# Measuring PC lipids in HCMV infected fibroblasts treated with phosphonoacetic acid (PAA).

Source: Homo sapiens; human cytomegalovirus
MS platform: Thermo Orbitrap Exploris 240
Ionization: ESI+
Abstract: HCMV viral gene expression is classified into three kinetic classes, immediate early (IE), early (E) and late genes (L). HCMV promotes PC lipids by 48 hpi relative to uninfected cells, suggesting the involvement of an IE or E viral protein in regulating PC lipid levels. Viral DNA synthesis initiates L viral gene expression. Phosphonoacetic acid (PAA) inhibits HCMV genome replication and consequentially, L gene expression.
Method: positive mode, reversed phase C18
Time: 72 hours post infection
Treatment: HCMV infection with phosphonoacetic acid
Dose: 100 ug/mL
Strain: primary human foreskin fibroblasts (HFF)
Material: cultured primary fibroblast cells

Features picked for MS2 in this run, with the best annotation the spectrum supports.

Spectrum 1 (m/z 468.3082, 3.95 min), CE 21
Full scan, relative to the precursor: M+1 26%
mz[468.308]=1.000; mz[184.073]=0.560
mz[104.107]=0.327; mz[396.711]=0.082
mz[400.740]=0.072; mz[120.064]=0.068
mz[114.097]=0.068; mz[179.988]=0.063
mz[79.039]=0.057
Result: Lipid: LPC 14:0 (C22H46NO7P, [M+H]+).
Peak assignments: 79.039 C2H7O3+ | 104.107 C5H14NO+ | 184.073 C5H15NO4P+ | 468.308 C22H47NO7P+ (precursor)

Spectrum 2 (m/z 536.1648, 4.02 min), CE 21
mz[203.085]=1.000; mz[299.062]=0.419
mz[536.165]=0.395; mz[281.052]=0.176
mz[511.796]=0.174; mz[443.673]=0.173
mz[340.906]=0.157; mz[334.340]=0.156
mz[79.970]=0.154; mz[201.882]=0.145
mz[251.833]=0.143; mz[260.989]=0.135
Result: Not annotated.

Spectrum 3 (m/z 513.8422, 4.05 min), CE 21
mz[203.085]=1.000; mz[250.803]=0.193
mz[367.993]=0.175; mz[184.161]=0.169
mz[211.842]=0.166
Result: No confident match or formula.

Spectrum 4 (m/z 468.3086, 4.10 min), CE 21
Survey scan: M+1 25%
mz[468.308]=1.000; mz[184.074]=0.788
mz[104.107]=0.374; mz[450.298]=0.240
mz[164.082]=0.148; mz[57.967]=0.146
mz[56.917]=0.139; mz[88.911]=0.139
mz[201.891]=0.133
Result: LPC 14:0, C22H46NO7P, [M+H]+; lysophosphatidylcholine by its class-specific fragments.
Peak assignments: 104.107 C5H14NO+ | 184.074 C5H15NO4P+ | 450.298 C22H45NO6P+ | 468.308 C22H47NO7P+ (precursor)

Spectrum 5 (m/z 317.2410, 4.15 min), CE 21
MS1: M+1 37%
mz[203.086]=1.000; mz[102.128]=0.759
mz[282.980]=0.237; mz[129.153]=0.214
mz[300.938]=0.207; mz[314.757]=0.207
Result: No annotation.

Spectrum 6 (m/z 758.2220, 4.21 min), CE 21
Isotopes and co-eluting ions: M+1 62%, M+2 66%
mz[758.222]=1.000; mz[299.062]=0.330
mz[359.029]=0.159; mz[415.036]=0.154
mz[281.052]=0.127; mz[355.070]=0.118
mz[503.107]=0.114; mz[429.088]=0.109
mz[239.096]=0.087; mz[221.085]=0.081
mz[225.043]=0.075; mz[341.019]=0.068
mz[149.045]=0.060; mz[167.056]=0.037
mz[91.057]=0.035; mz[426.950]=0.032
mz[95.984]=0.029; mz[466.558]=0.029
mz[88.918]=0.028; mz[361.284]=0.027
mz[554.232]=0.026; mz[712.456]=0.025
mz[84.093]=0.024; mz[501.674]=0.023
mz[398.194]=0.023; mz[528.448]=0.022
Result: Unassigned.

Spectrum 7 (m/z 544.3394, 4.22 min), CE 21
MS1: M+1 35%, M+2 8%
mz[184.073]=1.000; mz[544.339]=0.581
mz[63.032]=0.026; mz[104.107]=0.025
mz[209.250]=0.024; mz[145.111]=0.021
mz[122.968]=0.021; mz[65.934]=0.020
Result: lysophosphatidylcholine; LPC 20:4; C28H50NO7P; [M+H]+.
Peak assignments: 184.073 C5H15NO4P+ | 544.339 C28H51NO7P+ (precursor)

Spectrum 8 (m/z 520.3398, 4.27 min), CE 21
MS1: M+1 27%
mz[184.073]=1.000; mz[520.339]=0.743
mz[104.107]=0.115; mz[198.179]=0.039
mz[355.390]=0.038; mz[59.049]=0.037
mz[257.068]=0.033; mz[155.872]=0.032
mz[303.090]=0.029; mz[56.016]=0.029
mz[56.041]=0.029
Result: Level 3: LPC 18:2 | C26H50NO7P | [M+H]+.
Peak assignments: 104.107 C5H14NO+ | 184.073 C5H15NO4P+ | 520.339 C26H51NO7P+ (precursor)

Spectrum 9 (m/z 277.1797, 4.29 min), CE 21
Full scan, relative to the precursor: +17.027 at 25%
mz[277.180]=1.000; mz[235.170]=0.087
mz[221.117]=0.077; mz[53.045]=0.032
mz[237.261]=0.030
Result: Ion formula C17H25O3+; adduct and structure open. Estimated probability 0.96.
Peak assignments: 221.117 C13H17O3+ | 235.170 C15H23O2+ | 277.180 C17H25O3+ (precursor)

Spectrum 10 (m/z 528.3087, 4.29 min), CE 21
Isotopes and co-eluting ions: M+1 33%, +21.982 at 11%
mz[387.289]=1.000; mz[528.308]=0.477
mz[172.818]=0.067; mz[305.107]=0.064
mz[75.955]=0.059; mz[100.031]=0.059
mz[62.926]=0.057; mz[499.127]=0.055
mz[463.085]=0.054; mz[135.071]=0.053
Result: LPE 22:5, C27H46NO7P, [M+H]+; lysophosphatidylethanolamine by its class-specific fragments.
Peak assignments: 387.289 C25H39O3+ | 528.308 C27H47NO7P+ (precursor)

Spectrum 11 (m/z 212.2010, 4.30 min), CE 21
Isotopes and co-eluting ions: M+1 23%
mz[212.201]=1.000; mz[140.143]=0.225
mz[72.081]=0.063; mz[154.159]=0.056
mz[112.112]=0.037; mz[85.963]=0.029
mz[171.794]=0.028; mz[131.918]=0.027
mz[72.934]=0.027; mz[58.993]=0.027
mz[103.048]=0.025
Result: Ion formula C13H26NO+; adduct and structure open. Estimated probability 1.00.
Peak assignments: 72.081 C4H10N+ | 112.112 C7H14N+ | 140.143 C9H18N+ | 154.159 C10H20N+ | 212.201 C13H26NO+ (precursor)

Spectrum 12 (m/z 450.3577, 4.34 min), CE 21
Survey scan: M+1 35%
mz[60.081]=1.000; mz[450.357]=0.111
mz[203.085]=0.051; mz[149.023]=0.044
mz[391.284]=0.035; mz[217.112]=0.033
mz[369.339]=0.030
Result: Ion formula C27H48NO4+; adduct and structure open. Estimated probability 0.97.
Peak assignments: 60.081 C3H10N+ | 149.023 C8H5O3+ | 450.357 C27H48NO4+ (precursor)

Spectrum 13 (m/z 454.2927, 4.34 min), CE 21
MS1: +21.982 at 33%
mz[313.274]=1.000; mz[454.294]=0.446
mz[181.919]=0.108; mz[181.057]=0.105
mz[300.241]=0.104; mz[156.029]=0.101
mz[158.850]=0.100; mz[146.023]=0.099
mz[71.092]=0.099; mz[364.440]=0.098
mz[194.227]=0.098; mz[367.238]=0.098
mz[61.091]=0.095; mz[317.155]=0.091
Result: Fragments are those of a lysophosphatidylethanolamine. Mass fits LPE 16:0, C21H44NO7P, as [M+H]+.
Peak assignments: 156.029 C6H6NO4+ | 313.274 C19H37O3+ | 454.294 C21H45NO7P+ (precursor)

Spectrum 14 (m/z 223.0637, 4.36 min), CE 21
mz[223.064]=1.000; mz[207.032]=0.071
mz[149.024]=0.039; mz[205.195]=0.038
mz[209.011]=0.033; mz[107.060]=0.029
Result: No annotation.

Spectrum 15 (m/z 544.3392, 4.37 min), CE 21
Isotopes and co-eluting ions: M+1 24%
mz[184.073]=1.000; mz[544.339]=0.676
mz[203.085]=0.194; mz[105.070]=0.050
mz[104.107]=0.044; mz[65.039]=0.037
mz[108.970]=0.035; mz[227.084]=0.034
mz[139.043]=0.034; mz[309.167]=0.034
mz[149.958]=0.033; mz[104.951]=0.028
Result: Level 3: LPC 20:4 | C28H50NO7P | [M+H]+.
Peak assignments: 104.107 C5H14NO+ | 105.070 C8H9+ | 184.073 C5H15NO4P+ | 203.085 C16H11+ | 544.339 C28H51NO7P+ (precursor)

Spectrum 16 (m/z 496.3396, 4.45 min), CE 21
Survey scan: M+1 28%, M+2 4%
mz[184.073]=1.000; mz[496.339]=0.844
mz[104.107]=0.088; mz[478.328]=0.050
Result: Ion formula C24H51NO7P+; adduct and structure open. Class: Glycerophospholipids. Estimated probability 0.99.
Peak assignments: 104.107 C5H14NO+ | 184.073 C5H15NO4P+ | 478.328 C24H49NO6P+ | 496.339 C24H51NO7P+ (precursor)

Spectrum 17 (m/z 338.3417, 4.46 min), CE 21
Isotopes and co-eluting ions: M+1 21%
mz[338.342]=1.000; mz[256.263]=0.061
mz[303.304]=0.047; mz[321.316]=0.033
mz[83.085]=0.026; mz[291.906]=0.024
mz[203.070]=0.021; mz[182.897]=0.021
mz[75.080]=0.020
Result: Ion formula probably C22H44NO+. Estimated probability 0.88.
Peak assignments: 75.080 C4H11O+ | 83.085 C6H11+ | 256.263 C16H34NO+ | 303.304 C22H39+ | 321.316 C22H41O+ | 338.342 C22H44NO+ (precursor)
Chance of each structure for C22H43NO [M+H]+: N-cyclohexylhexadecanamide, CCCCCCCCCCCCCCCC(=O)NC1CCCCC1, p=0.14 | none of these, p=0.86

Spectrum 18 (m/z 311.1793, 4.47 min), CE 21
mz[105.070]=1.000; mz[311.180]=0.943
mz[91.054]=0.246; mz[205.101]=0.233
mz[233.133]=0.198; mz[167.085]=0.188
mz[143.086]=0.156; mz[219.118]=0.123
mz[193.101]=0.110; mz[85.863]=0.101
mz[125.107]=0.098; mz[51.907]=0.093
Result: The ion is best explained as C24H23+.
Peak assignments: 91.054 C7H7+ | 105.070 C8H9+ | 143.086 C11H11+ | 167.085 C13H11+ | 193.101 C15H13+ | 205.101 C16H13+ | 233.133 C18H17+ | 311.180 C24H23+ (precursor)
